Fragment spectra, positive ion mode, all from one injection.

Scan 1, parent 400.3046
strong (>30%): 271.1543 [C14H23O5+] 383.2803 [C22H39O5+ (loss of NH3)] 400.3064 [precursor]
medium (5-30%): 88.1128 89.0599 121.0650 [C8H9O+] 165.0912 [C10H13O2+] 177.1141 277.2199 300.1630 339.9702 382.3131
weak (<5%): 57.0711 133.0878 147.0798 [C10H11O+] 183.1023 199.0722 209.1161 [C12H17O3+] 227.1299 233.1895 256.9599
Which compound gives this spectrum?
The ion is C22H42NO5+. Confidence 1.00. RT = 1.3 min

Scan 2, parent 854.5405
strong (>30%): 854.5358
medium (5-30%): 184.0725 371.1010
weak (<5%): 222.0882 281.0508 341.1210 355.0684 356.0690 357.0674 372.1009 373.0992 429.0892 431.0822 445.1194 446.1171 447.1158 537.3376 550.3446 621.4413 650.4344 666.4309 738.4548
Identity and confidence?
No annotation. RT = 4.7 min

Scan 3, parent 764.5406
strong (>30%): 579.5347 [C37H71O4+]
medium (5-30%): 575.5055 [C37H67O4+] 581.5074 623.5047 [C37H70NO4P+•] 705.5009
Identity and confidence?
Level 3: PS 34:0 | C40H78NO10P | [M+H]+. RT = 6.4 min

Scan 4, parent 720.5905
strong (>30%): 720.5892 [precursor]
medium (5-30%): 184.0723 [C5H15NO4P+]
weak (<5%): 149.0234 [C8H5O3+] 205.0865 [C12H13O3+] 261.1461 279.1529 313.1464 330.1627 391.2820 [C24H39O4+]
Annotation?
[M+H]+ of PC O-32:0, C40H82NO7P (rule-based lipid annotation). Only the total of carbons and double bonds is known. RT = 7.1 min

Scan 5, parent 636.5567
strong (>30%): 601.5181 [C39H69O4+ (loss of H2O + NH3)]
medium (5-30%): 337.2737 [C21H37O3+] 339.2899 [C21H39O3+] 619.5283 [C39H71O5+ (loss of NH3)] 636.5554 [precursor]
What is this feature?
C39H74NO5+; most likely C39H70O5 as [M+NH4]+. No structure assigned. Likely class: Glycerolipids. Confidence 0.99. RT = 7.8 min

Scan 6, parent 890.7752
strong (>30%): 855.7400 [C55H99O6+ (loss of H2O + NH3)] 890.7759 [precursor]
medium (5-30%): 261.2185 573.4856 [C37H65O4+] 577.5215 [C37H69O4+] 599.5045 837.7380
weak (<5%): 575.4941 601.5226
Best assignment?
C55H104NO7+; most likely C55H100O7 as [M+NH4]+. No structure assigned. Likely class: Glycerolipids. Confidence 0.99. RT = 9.4 min

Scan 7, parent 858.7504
strong (>30%): 858.7490 [precursor]
medium (5-30%): 547.4707 [C35H63O4+] 549.4888 [C35H65O4+] 559.4658 561.4851 [C36H65O4+] 563.5046 [C36H67O4+] 575.4874 [C36H65NO4+•] 585.4734 [C37H63NO4+•] 599.5095 601.5157 [C39H69O4+] 603.5338 [C39H71O4+]
weak (<5%): 573.4736 [C36H63NO4+•] 573.5079 [C34H69O6+] 587.4977 587.5269 763.5005 775.5170 775.5718 793.5208 793.5585 841.5258 846.7372
What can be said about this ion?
The ion is C54H100NO6+. Likely class: Glycerolipids. Confidence 0.99. RT = 10.2 min

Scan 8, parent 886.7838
strong (>30%): 886.7870 [precursor]
medium (5-30%): 587.5092 589.5196 [C38H69O4+] 591.5475 599.5060 [C39H67O4+] 601.5167 [C39H69O4+] 851.7345 868.8367 869.7540 [C56H101O6+ (loss of NH3)]
weak (<5%): 339.2852 561.4943 565.5156 [C36H69O4+] 575.4981 577.5156 [C37H69O4+] 601.5442 603.5311 [C39H71O4+] 613.5134 613.5451 615.5425 627.5342 [C41H71O4+] 819.5441 853.7224
Identity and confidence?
The ion is C56H104NO6+. Likely class: Glycerolipids. Confidence 1.00. RT = 10.4 min

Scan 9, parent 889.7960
strong (>30%): 889.7930 [precursor]
medium (5-30%): 59.0623 575.4973 [C32H67N2O6+] 577.5174 601.5172
weak (<5%): 313.2755 577.5670 [C37H73N2O2+] 591.5206 592.5284 [C37H70NO4+] 603.5316 603.5577 607.5060 607.5248 609.5385 871.8668 886.9597
What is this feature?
The ion is C55H105N2O6+. This ion alone may not settle the call. Confidence 0.94. RT = 10.5 min

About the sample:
Run type: pooled QC
Study: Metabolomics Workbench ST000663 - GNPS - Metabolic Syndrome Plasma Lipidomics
